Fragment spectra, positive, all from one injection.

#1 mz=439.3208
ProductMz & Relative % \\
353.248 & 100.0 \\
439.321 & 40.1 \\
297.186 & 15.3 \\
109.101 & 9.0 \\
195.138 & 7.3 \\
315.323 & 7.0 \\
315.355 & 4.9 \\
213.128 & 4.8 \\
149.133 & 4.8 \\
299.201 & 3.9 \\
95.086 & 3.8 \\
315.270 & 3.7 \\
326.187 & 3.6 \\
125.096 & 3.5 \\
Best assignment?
Ion formula C29H43O3+; adduct and structure open. Confidence 0.97. tR 11.1 min.
Fragment ions: 109.101 C8H13+; 149.133 C11H17+; 195.138 C12H19O2+; 213.128 C15H17O+; 297.186 C20H25O2+; 353.248 C24H33O2+ (loss of C5H10O); 439.321 C29H43O3+ precursor

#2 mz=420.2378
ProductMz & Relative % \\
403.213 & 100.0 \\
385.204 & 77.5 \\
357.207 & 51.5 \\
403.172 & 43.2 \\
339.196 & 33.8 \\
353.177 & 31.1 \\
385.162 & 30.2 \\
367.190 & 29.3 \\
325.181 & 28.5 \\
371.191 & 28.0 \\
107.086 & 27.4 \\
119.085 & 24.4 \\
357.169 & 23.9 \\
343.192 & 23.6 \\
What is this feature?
C23H34NO6+; most likely C23H30O6 as [M+NH4]+. No structure assigned. Confidence 0.93. tR 8.2 min.
Fragment ions: 107.086 C8H11+; 119.085 C9H11+; 325.181 C21H25O3+ (loss of C2H9NO3); 339.196 C22H27O3+ (loss of CH7NO3); 343.192 C21H27O4+ (loss of C2H7NO2); 357.169 C21H25O5+ (loss of C2H9NO); 357.207 C22H29O4+ (loss of CH5NO2); 367.190 C23H27O4+ (loss of 2 H2O + NH3); 403.213 C23H31O6+ (loss of NH3)

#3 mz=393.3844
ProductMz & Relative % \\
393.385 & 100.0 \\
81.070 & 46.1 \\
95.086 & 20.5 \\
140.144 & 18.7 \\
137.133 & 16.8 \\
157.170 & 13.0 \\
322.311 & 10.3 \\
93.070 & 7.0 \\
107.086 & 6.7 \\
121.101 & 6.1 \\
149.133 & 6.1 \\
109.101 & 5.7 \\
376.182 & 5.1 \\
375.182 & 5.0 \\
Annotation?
C25H49N2O+; most likely C25H48N2O as [M+H]+. No structure assigned. Confidence 0.84. tR 6.7 min.
Fragment ions: 81.070 C6H9+; 93.070 C7H9+; 95.086 C7H11+; 107.086 C8H11+; 109.101 C8H13+; 121.101 C9H13+; 137.133 C10H17+; 140.144 C9H18N+; 149.133 C11H17+; 157.170 C9H21N2+; 322.311 C21H40NO+ (loss of C4H9N); 393.385 C25H49N2O+ precursor

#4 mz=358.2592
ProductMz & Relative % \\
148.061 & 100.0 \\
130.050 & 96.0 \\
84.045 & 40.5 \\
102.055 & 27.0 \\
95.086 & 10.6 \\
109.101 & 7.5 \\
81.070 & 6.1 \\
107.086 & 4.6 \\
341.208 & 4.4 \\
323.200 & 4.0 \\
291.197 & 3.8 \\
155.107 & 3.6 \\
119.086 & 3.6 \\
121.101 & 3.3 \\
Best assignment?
[M+H]+ of C19H35NO5; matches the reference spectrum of C(CCCCCCC)CCCCCC(=O)NC(CCC(=O)O)C(=O)O. Chain, branch and double-bond positions are not determined. tR 10.1 min.
Fragment ions: 81.070 C6H9+; 84.045 C4H6NO+; 95.086 C7H11+; 102.055 C4H8NO2+; 109.101 C8H13+; 130.050 C5H8NO3+; 148.061 C5H10NO4+

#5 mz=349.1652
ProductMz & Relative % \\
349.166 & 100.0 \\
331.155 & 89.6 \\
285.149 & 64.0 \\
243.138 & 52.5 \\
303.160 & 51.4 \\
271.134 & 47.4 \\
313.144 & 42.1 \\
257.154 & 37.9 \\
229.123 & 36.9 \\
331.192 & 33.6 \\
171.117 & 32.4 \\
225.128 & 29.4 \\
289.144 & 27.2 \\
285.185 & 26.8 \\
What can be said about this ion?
Ion formula C19H25O6+; adduct and structure open. Confidence 1.00. tR 6.2 min.
Fragment ions: 171.117 C13H15+; 225.128 C16H17O+; 229.123 C15H17O2+; 243.138 C16H19O2+; 257.154 C17H21O2+ (loss of C2H4O4); 271.134 C17H19O3+ (loss of C2H6O3); 285.149 C18H21O3+ (loss of CH2O2 + H2O); 289.144 C17H21O4+ (loss of C2H4O2); 303.160 C18H23O4+ (loss of CH2O2); 313.144 C19H21O4+ (loss of 2 H2O); 331.155 C19H23O5+ (loss of H2O); 349.166 C19H25O6+ precursor

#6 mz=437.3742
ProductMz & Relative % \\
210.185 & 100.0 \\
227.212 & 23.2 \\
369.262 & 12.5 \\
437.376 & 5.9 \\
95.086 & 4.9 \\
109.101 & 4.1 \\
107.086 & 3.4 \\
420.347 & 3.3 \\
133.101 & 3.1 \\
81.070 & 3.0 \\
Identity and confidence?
Ion formula C26H49N2O3+; adduct and structure open. Confidence 0.93. tR 10.4 min.
Fragment ions: 95.086 C7H11+; 109.101 C8H13+; 210.185 C13H24NO+; 227.212 C13H27N2O+; 437.376 C26H49N2O3+ precursor

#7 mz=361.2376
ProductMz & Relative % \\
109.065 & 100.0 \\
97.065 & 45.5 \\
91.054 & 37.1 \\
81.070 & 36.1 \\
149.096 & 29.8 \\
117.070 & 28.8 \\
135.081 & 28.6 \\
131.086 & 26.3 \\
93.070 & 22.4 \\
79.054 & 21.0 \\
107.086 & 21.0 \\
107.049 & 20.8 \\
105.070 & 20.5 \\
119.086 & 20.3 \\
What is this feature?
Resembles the [M+H]+ spectrum of Canrenoic acid (CC12CCC(=O)C=C1C=CC1C2CCC2(C)C1CCC2(O)CCC(=O)O, m/z 359.2217); the precursor differs by +H2. So [M+H]+ of C22H32O4. The link is tentative. tR 10.5 min.
Fragment ions: 79.054 C6H7+; 81.070 C6H9+; 91.054 C7H7+; 93.070 C7H9+; 97.065 C6H9O+; 105.070 C8H9+; 107.049 C7H7O+; 107.086 C8H11+; 109.065 C7H9O+; 117.070 C9H9+; 119.086 C9H11+; 131.086 C10H11+; 135.081 C9H11O+; 149.096 C10H13O+

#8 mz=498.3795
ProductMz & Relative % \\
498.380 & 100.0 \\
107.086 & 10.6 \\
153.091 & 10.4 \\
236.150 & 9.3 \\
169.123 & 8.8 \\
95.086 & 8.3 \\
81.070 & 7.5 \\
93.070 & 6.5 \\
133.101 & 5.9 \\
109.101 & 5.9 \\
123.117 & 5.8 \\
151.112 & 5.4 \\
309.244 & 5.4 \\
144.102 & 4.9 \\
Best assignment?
[M+H]+ of LDGTS 18:2, C28H51NO6 (rule-based lipid annotation). The chain is known only by its carbons and double bonds. tR 9.8 min.
Fragment ions: 81.070 C6H9+; 93.070 C7H9+; 95.086 C7H11+; 107.086 C8H11+; 109.101 C8H13+; 123.117 C9H15+; 133.101 C10H13+; 144.102 C7H14NO2+; 151.112 C10H15O+; 153.091 C9H13O2+; 169.123 C10H17O2+; 236.150 C10H22NO5+; 498.380 C28H52NO6+ precursor

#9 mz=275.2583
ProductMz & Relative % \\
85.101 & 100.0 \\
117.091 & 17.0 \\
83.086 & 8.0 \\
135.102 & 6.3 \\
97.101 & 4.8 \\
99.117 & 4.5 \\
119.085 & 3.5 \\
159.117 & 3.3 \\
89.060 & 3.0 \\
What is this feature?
C16H35O3+; most likely C16H34O3 as [M+H]+. No structure assigned. Likely class: Organooxygen compounds. Confidence 0.98. tR 10.8 min.
Fragment ions: 83.086 C6H11+; 85.101 C6H13+; 97.101 C7H13+; 99.117 C7H15+; 117.091 C6H13O2+; 135.102 C6H15O3+

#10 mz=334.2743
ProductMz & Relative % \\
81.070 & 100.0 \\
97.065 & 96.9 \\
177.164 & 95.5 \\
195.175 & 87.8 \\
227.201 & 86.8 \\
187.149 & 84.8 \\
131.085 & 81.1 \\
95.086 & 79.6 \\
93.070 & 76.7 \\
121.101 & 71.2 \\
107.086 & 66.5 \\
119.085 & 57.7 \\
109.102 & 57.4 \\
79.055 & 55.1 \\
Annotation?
Ion formula C21H36NO2+; adduct and structure open. Confidence 1.00. tR 10.6 min.
Fragment ions: 79.055 C6H7+; 81.070 C6H9+; 93.070 C7H9+; 95.086 C7H11+; 97.065 C6H9O+; 107.086 C8H11+; 109.102 C8H13+; 119.085 C9H11+; 121.101 C9H13+; 131.085 C10H11+; 177.164 C13H21+; 187.149 C14H19+; 195.175 C13H23O+; 227.201 C14H27O2+

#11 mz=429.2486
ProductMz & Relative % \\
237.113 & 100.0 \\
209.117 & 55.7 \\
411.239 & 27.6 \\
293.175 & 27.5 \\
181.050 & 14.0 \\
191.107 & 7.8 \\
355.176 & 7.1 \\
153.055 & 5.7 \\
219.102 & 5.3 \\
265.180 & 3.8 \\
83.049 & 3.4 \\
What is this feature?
Ion formula C22H37O8+; adduct and structure open. Confidence 0.98. tR 8.1 min.
Fragment ions: 153.055 C8H9O3+; 181.050 C9H9O4+; 191.107 C12H15O2+; 209.117 C12H17O3+; 219.102 C13H15O3+; 237.113 C13H17O4+; 293.175 C17H25O4+; 355.176 C18H27O7+ (loss of C4H10O); 411.239 C22H35O7+ (loss of H2O)

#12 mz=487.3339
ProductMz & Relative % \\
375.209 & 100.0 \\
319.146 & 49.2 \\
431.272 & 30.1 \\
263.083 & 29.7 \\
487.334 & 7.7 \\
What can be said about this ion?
C30H48O3P+; most likely C30H47O3P as [M+H]+. No structure assigned. Confidence 0.98. tR 12.0 min.
Chance of each structure for C30H47O3P [M+H]+: CCP(=O)(Oc1ccc(C(C)(C)C)cc1C(C)(C)C)Oc1ccc(C(C)(C)C)cc1C(C)(C)C (in silico) (0.08); bis(2,4-ditert-butyl-6-methylphenyl) hydrogen phosphite, Cc1cc(C(C)(C)C)cc(C(C)(C)C)c1OP(O)Oc1c(C)cc(C(C)(C)C)cc1C(C)(C)C (0.06); bis(2,4-ditert-butylphenyl) ethyl phosphite, CCOP(Oc1ccc(C(C)(C)C)cc1C(C)(C)C)Oc1ccc(C(C)(C)C)cc1C(C)(C)C (0.04); bis(2,6-ditert-butyl-4-methylphenyl) hydrogen phosphite, Cc1cc(C(C)(C)C)c(OP(O)Oc2c(C(C)(C)C)cc(C)cc2C(C)(C)C)c(C(C)(C)C)c1 (0.04); something else (0.78)
Fragment ions: 263.083 C14H16O3P+; 319.146 C18H24O3P+; 375.209 C22H32O3P+; 431.272 C26H40O3P+ (loss of C4H8); 487.334 C30H48O3P+ precursor

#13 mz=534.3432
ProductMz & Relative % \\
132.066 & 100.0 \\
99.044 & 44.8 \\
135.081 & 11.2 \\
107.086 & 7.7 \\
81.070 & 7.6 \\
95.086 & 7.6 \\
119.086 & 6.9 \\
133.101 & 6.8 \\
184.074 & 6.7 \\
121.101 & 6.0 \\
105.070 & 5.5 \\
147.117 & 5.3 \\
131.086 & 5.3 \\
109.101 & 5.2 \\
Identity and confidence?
Ion formula C30H48NO7+; adduct and structure open. Confidence 0.97. tR 9.8 min.
Fragment ions: 81.070 C6H9+; 95.086 C7H11+; 99.044 C5H7O2+; 105.070 C8H9+; 107.086 C8H11+; 109.101 C8H13+; 119.086 C9H11+; 121.101 C9H13+; 131.086 C10H11+; 132.066 C5H10NO3+; 133.101 C10H13+; 135.081 C9H11O+; 147.117 C11H15+

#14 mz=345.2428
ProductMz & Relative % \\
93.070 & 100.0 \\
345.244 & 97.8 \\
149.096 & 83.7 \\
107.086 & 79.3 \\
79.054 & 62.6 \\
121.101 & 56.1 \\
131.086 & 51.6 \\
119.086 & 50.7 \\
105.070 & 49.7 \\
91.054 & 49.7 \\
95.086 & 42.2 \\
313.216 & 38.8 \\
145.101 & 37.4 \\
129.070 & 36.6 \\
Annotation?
Level 3: related to the [M+H]+ ion of Canrenoic acid, CC12CCC(=O)C=C1C=CC1C2CCC2(C)C1CCC2(O)CCC(=O)O, with +H2 -O (-13.9793 Da). Ion C22H33O3+, neutral C22H32O3. Reads as a carbonyl reduced to CH2. Treat the relationship as a lead only. tR 10.8 min.
Fragment ions: 79.054 C6H7+; 91.054 C7H7+; 93.070 C7H9+; 95.086 C7H11+; 105.070 C8H9+; 107.086 C8H11+; 119.086 C9H11+; 121.101 C9H13+; 129.070 C10H9+; 131.086 C10H11+; 145.101 C11H13+; 149.096 C10H13O+; 345.244 C22H33O3+ precursor

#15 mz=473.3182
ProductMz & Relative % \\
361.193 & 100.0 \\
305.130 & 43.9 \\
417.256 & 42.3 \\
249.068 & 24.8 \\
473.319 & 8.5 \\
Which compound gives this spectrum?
C29H46O3P+; most likely C29H45O3P as [M+H]+. No structure assigned. Likely class: Benzene and substituted derivatives. Confidence 0.92. tR 11.8 min.
Chance of each structure for C29H45O3P [M+H]+: CC(C)(C)c1ccc(OP(C)(=O)Oc2ccc(C(C)(C)C)cc2C(C)(C)C)c(C(C)(C)C)c1 (0.25); bis(2,4-ditert-butylphenyl) methyl phosphite, COP(Oc1ccc(C(C)(C)C)cc1C(C)(C)C)Oc1ccc(C(C)(C)C)cc1C(C)(C)C (0.14); Cc1cc(C(C)(C)C)c(OP(O)Oc2ccc(C(C)(C)C)cc2C(C)(C)C)c(C(C)(C)C)c1 (0.11); something else (0.50)
Fragment ions: 249.068 C13H14O3P+; 305.130 C17H22O3P+; 361.193 C21H30O3P+; 417.256 C25H38O3P+ (loss of C4H8); 473.319 C29H46O3P+ precursor

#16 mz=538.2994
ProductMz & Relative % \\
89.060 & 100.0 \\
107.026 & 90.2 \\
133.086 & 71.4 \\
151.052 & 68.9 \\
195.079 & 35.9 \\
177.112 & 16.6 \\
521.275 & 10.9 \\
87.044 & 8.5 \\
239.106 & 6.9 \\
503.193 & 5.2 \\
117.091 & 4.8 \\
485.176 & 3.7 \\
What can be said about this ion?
C22H49ClNO11+; most likely C22H45ClO11 as [M+NH4]+. No structure assigned. Confidence 0.96. tR 5.5 min.
Chance of each structure for C22H45ClO11 [M+NH4]+: OCCOCCOCCOCCOCCOCCOCCOCCOCCOCCOCCCl (0.46); something else (0.54)
Fragment ions: 87.044 C4H7O2+; 89.060 C4H9O2+; 107.026 C4H8ClO+; 117.091 C6H13O2+; 133.086 C6H13O3+; 151.052 C6H12ClO2+; 177.112 C8H17O4+; 195.079 C8H16ClO3+; 239.106 C10H20ClO4+

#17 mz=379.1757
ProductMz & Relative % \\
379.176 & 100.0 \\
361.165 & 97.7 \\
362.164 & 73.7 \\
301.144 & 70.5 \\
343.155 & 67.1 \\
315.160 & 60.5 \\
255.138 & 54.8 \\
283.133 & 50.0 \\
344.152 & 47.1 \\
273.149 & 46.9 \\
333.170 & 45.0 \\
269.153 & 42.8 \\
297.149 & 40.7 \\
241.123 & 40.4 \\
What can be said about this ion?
C20H27O7+; most likely C20H26O7 as [M+H]+. No structure assigned. Confidence 0.95. tR 6.4 min.
Chance of each structure for C20H26O7 [M+H]+: Chaparrinone, CC1=CC(=O)C(O)C2(C)C1CC1OC(=O)CC3C(C)C(O)C4(O)OCC13C42 (0.09); COC1=C(CO)C2CC(=O)OC3CC4CCC(O)C(=O)C4(C)C(C1=O)C32C (0.05); something else (0.86)
Fragment ions: 241.123 C16H17O2+; 255.138 C17H19O2+; 273.149 C17H21O3+; 283.133 C18H19O3+ (loss of C2H8O4); 297.149 C19H21O3+ (loss of CH6O4); 301.144 C18H21O4+ (loss of C2H6O3); 315.160 C19H23O4+ (loss of CH2O2 + H2O); 333.170 C19H25O5+ (loss of CH2O2); 343.155 C20H23O5+ (loss of 2 H2O); 361.165 C20H25O6+ (loss of H2O); 379.176 C20H27O7+ precursor

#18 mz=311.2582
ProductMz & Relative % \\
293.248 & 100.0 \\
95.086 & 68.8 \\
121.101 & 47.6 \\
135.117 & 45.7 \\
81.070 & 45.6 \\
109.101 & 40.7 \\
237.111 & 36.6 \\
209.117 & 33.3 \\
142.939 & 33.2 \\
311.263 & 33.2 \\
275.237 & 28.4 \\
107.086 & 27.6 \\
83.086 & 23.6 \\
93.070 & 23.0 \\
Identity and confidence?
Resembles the [M+H]+ spectrum of FA 20:2 (m/z 309.2788); the precursor differs by +O -CH2. Ion C19H35O3+, neutral C19H34O3. Treat the relationship as a lead only. tR 10.6 min.
Fragment ions: 81.070 C6H9+; 83.086 C6H11+; 93.070 C7H9+; 95.086 C7H11+; 107.086 C8H11+; 109.101 C8H13+; 121.101 C9H13+; 135.117 C10H15+; 275.237 C19H31O+ (loss of 2 H2O); 293.248 C19H33O2+ (loss of H2O)

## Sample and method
Source given for the study: Ocean Environmental Samples
Acquired on: Q Exactive
Sample metadata: method: Q Exactive
Data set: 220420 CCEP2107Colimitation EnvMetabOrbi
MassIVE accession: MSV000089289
